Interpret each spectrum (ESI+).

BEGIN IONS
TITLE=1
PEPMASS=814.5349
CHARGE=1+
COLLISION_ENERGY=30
814.5358 164 precursor
756.4631 31
755.4615 289 C42H69NaO8P+ (loss of C3H9N)
632.4720 97
631.4693 999
609.4877 95 C40H65O4+
487.2219 46 C25H37NaO6P+
453.2366 10
325.2736 66 C20H37O3+
184.0731 57
146.9816 490 C2H5NaO4P+
121.1011 15
95.0853 18
93.0698 13
86.0963 172 C5H12N+
END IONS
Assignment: Likely formula C45H78NO8P ([M+Na]+, ion C45H78NNaO8P+). Class: Glycerophospholipids. Elutes at 8.8 min.

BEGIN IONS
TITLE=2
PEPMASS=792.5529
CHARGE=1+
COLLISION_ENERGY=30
792.5525 15 precursor
184.0734 999 C5H15NO4P+
124.9995 14
86.0963 28
END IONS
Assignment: Tentative composition C45H79NO8P+. Elutes at 8.9 min.

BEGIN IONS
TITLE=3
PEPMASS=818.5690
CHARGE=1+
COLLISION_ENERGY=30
818.5669 11 precursor
185.0763 10
184.0733 999 C5H15NO4P+
124.9995 19
86.0963 35
END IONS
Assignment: Likely formula C47H80NO8P ([M+H]+, ion C47H81NO8P+). Elutes at 9.0 min.

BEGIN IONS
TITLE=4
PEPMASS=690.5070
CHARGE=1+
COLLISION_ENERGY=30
561.4926 285
408.7919 103
350.1463 105
344.9170 131
215.1766 92
185.0778 165
184.0734 999 C5H15NO4P+
117.8847 126
END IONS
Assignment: phosphatidylcholine; PC 29:1; C37H72NO8P; [M+H]+. Elutes at 9.1 min.

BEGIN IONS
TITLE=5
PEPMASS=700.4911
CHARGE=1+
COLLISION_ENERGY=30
638.1397 21
560.4793 125 C32H67NO4P+ (loss of C6H4O4)
559.4723 999 C36H63O4+ (loss of C2H8NO4P)
559.3589 28
304.2646 26
299.2574 109 C18H35O3+
294.9939 18
263.2360 19
164.0535 18
163.1485 47 C12H19+
161.1322 18
149.1634 19
137.1332 28
135.1169 39
133.1013 23
123.1170 39
121.1012 60 C9H13+
111.1168 22
109.1010 57 C8H13+
107.0858 42 C8H11+
97.1009 42 C7H13+
95.0853 99 C7H11+
93.0695 50 C7H9+
83.0851 22
81.0700 71 C6H9+
79.0544 25
END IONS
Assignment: Fragments are those of a phosphatidylethanolamine. Mass fits PE 33:3, C38H70NO8P, as [M+H]+. Elutes at 9.1 min.

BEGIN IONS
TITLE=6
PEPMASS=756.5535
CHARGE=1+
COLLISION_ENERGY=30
756.5564 15 precursor
185.0762 10
184.0733 999 C5H15NO4P+
124.9997 15
86.0963 27
END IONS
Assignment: Likely formula C42H78NO8P ([M+H]+, ion C42H79NO8P+). Elutes at 9.2 min.

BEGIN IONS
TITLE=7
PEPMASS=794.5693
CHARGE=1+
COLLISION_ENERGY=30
794.5695 13 precursor
185.0763 15
184.0733 999 C5H15NO4P+
124.9997 16
86.0963 34
END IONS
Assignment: Likely formula C45H80NO8P ([M+H]+, ion C45H81NO8P+). Elutes at 9.2 min.

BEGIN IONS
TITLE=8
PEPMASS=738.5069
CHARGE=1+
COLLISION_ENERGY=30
708.5367 24
598.4901 129
597.4878 999 C39H65O4+ (loss of C2H8NO4P)
597.3665 51
375.2598 25
339.2896 202 C21H39O3+
333.2461 35
302.2495 34
265.2534 55
241.1937 25
226.2781 22
214.8833 26
184.0740 48
161.1328 98 C12H17+
159.1168 30
138.0034 24
135.1173 45 C10H15+
133.1016 86 C10H13+
121.1010 115 C9H13+
119.0856 79 C9H11+
111.1170 44 C8H15+
109.1013 69 C8H13+
107.0853 55 C8H11+
105.0699 66 C8H9+
97.1014 59 C7H13+
95.0852 167 C7H11+
93.0698 89 C7H9+
91.0610 23
91.0543 108 C7H7+
83.0853 40 C6H11+
81.0699 83 C6H9+
79.0543 44 C6H7+
END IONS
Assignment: [M+H]+ of PE 36:5, C41H72NO8P (rule-based lipid annotation). Elutes at 9.3 min.

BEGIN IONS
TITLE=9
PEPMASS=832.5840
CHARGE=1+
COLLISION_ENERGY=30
832.5860 11 precursor
184.0734 999 C5H15NO4P+
124.9996 18
END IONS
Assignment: Likely formula C48H82NO8P ([M+H]+, ion C48H83NO8P+). Class: Glycerophospholipids. Elutes at 9.4 min.

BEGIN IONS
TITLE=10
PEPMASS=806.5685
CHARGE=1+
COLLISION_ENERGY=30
806.5691 13 precursor
184.0734 999 C5H15NO4P+
124.9996 17
86.0963 29
END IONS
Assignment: Lipid PC 38:6 (C46H80NO8P, [M+H]+); chains and positions are not fixed. Elutes at 9.5 min.

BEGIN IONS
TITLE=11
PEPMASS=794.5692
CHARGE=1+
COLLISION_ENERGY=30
794.5696 14 precursor
185.0762 10
184.0733 999 C5H15NO4P+
124.9996 16
86.0963 31
END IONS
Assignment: Likely formula C45H80NO8P ([M+H]+, ion C45H81NO8P+). Class: Glycerophospholipids. Elutes at 9.7 min.

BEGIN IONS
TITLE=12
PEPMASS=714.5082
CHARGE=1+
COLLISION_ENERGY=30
574.4945 92 C33H69NO4P+ (loss of C6H4O4)
573.4877 999 C37H65O4+ (loss of C2H8NO4P)
573.4049 18
280.8005 30
276.3480 29
237.2220 54
184.0750 31
135.1167 52 C10H15+
123.1167 41 C9H15+
121.1012 79 C9H13+
109.1012 69 C8H13+
97.1008 60 C7H13+
95.0857 108 C7H11+
81.0697 88 C6H9+
END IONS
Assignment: phosphatidylethanolamine; PE 34:3; C39H72NO8P; [M+H]+. Elutes at 9.8 min.

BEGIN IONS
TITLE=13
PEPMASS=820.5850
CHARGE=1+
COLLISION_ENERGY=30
820.5837 12 precursor
185.0766 17
184.0731 999 C5H15NO4P+
124.9997 18
86.0962 36
END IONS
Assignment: Likely formula C47H82NO8P ([M+H]+, ion C47H83NO8P+). Class: Glycerophospholipids. Elutes at 9.8 min.

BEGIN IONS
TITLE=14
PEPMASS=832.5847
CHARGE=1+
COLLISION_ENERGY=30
832.5833 12 precursor
184.0733 999 C5H15NO4P+
124.9995 20
END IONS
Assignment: Likely formula C48H82NO8P ([M+H]+, ion C48H83NO8P+). Elutes at 9.9 min.

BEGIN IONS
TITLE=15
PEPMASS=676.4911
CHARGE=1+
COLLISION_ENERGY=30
595.5865 37
536.4809 65
535.4716 999 C34H63O4+ (loss of C2H8NO4P)
535.3690 52
311.2603 37
280.2650 33
237.2220 63
184.0722 40
125.1321 40 C9H17+
123.1171 80 C9H15+
109.1010 60 C8H13+
100.1042 29
97.1010 36
95.0853 76 C7H11+
87.9754 30
83.0856 37
81.0698 29
END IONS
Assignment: [M+H]+ of PE 31:1, C36H70NO8P (rule-based lipid annotation). Elutes at 9.9 min.

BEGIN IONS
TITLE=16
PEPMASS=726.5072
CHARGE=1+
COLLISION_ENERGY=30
586.4882 99
585.4877 999 C38H65O4+ (loss of C2H8NO4P)
585.3157 17
543.4972 17
327.2899 93
325.2738 128 C20H37O3+
304.2659 26
302.2498 19
299.2578 78 C18H35O3+
251.2395 16
243.2113 17
214.9017 15
173.1329 18
163.1486 53 C12H19+
161.1329 60 C12H17+
149.1325 24
145.1015 21
137.1329 27
135.1170 37
133.1013 25
131.0854 31
123.1170 35
121.1010 73 C9H13+
119.0854 154 C9H11+
109.1012 75 C8H13+
107.0851 69 C8H11+
105.0700 44 C8H9+
97.1011 54 C7H13+
95.0852 106 C7H11+
93.0699 92 C7H9+
91.0540 30
90.9218 16
85.1014 22
83.0857 47 C6H11+
81.0696 90 C6H9+
79.0540 26
END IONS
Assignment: Fragments are those of a phosphatidylethanolamine. Mass fits PE 35:4, C40H72NO8P, as [M+H]+. Elutes at 10.0 min.

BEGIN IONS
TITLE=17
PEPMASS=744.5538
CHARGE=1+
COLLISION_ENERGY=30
744.5522 18 precursor
184.0733 999 C5H15NO4P+
124.9996 13
86.0962 23
END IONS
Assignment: Likely formula C41H78NO8P ([M+H]+, ion C41H79NO8P+). Elutes at 10.1 min.

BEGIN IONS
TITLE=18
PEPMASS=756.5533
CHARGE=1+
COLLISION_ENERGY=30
756.5526 15 precursor
185.0764 11
184.0733 999 C5H15NO4P+
124.9995 14
86.0963 28
END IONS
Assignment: Likely formula C42H78NO8P ([M+H]+, ion C42H79NO8P+). Class: Glycerophospholipids. Elutes at 10.1 min.

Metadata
Organism or sample type: Caenorhabditis elegans
Acquired on: Thermo Orbitrap ID-X Tribrid
Run details: medium: NGM plates with OP50, 51 mM NaCl; genotype: osm-8(dr170) ptr-23(dr180) double mutant; material: whole worms (day 1 adults); method: positive mode lipidomics, C18; time: day 1 adult; sample source: C.Elegans tissue
Study: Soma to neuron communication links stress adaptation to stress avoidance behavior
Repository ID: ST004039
